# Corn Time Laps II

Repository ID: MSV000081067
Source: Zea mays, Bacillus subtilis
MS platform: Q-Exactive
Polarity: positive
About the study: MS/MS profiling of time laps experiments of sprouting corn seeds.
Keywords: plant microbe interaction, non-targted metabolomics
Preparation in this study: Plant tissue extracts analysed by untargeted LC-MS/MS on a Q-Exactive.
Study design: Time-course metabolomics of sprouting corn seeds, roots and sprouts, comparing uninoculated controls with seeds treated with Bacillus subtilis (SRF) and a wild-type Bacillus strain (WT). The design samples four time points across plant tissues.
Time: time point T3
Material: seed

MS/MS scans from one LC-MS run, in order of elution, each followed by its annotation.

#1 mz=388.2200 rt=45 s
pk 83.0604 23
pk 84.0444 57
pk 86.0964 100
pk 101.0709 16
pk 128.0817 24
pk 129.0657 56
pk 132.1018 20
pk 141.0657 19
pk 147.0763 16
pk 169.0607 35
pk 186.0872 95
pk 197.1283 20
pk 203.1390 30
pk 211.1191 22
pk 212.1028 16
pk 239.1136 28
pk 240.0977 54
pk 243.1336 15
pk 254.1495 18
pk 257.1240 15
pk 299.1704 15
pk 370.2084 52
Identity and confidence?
Ion C16H30N5O6+, likely [M+H]+ of C16H29N5O6; structure open. (p = 0.95).
Possible structures for C16H29N5O6 [M+H]+ (probability): Gln-Gln-Leu, CC(C)CC(NC(=O)C(CCC(N)=O)NC(=O)C(N)CCC(N)=O)C(=O)O, p=0.28; Gln-Gln-Ile, CCC(C)C(NC(=O)C(CCC(N)=O)NC(=O)C(N)CCC(N)=O)C(=O)O, p=0.15; none of these, p=0.57
Peak formulas, by exact mass: m/z 83.0604 C4H7N2+; m/z 84.0444 C4H6NO+; m/z 86.0964 C5H12N+; m/z 101.0709 C4H9N2O+; m/z 128.0817 C5H10N3O+; m/z 129.0657 C5H9N2O2+; m/z 132.1018 C6H14NO2+; m/z 141.0657 C6H9N2O2+; m/z 147.0763 C5H11N2O3+; m/z 169.0607 C7H9N2O3+; m/z 186.0872 C7H12N3O3+; m/z 197.1283 C10H17N2O2+; m/z 203.1390 C9H19N2O3+; m/z 211.1191 C9H15N4O2+; m/z 212.1028 C9H14N3O3+; m/z 239.1136 C10H15N4O3+; m/z 240.0977 C10H14N3O4+; m/z 243.1336 C11H19N2O4+; m/z 254.1495 C12H20N3O3+; m/z 257.1240 C10H17N4O4+; m/z 299.1704 C13H23N4O4+; m/z 370.2084 C16H28N5O5+

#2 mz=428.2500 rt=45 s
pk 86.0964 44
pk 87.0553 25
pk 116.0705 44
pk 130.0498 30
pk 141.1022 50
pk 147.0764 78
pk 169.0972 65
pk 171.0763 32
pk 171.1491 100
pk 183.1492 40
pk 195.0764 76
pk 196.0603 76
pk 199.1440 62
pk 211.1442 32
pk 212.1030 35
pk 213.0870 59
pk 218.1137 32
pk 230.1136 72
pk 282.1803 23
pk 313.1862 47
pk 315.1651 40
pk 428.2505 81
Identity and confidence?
Ion C19H34N5O6+, likely [M+H]+ of C19H33N5O6; structure open. (p = 0.94).
Peak formulas, by exact mass: m/z 86.0964 C5H12N+; m/z 87.0553 C3H7N2O+; m/z 116.0705 C5H10NO2+; m/z 130.0498 C5H8NO3+; m/z 141.1022 C7H13N2O+; m/z 147.0764 C5H11N2O3+; m/z 169.0972 C8H13N2O2+; m/z 171.0763 C7H11N2O3+; m/z 171.1491 C9H19N2O+; m/z 183.1492 C10H19N2O+; m/z 195.0764 C9H11N2O3+; m/z 199.1440 C10H19N2O2+; m/z 211.1442 C11H19N2O2+; m/z 212.1030 C9H14N3O3+; m/z 213.0870 C9H13N2O4+; m/z 218.1137 C8H16N3O4+; m/z 230.1136 C9H16N3O4+; m/z 282.1803 C14H24N3O3+; m/z 313.1862 C14H25N4O4+; m/z 315.1651 C13H23N4O5+; m/z 428.2505 C19H34N5O6+ precursor

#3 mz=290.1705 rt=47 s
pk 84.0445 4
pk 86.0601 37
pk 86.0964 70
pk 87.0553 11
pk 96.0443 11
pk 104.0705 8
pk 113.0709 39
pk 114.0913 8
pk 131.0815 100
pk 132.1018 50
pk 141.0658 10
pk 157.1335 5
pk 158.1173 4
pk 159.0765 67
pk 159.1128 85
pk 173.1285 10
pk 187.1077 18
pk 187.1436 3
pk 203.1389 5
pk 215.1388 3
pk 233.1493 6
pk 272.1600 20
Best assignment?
Ion C12H24N3O5+, likely [M+H]+ of C12H23N3O5; structure open. Class: Carboxylic acids and derivatives. (p = 0.98).
Possible structures for C12H23N3O5 [M+H]+ (probability): Gly-Thr-Leu, CC(C)CC(NC(=O)C(NC(=O)CN)C(C)O)C(=O)O, p=0.12; Ser-Ala-Leu, CC(C)CC(NC(=O)C(C)NC(=O)C(N)CO)C(=O)O, p=0.03; none of these, p=0.85
Peak formulas, by exact mass: m/z 86.0601 C4H8NO+; m/z 86.0964 C5H12N+; m/z 87.0553 C3H7N2O+; m/z 96.0443 C5H6NO+; m/z 104.0705 C4H10NO2+; m/z 113.0709 C5H9N2O+; m/z 114.0913 C6H12NO+; m/z 131.0815 C5H11N2O2+; m/z 132.1018 C6H14NO2+; m/z 141.0658 C6H9N2O2+; m/z 157.1335 C8H17N2O+; m/z 159.0765 C6H11N2O3+; m/z 159.1128 C7H15N2O2+; m/z 173.1285 C8H17N2O2+; m/z 187.1077 C8H15N2O3+; m/z 203.1389 C9H19N2O3+; m/z 233.1493 C10H21N2O4+; m/z 272.1600 C12H22N3O4+
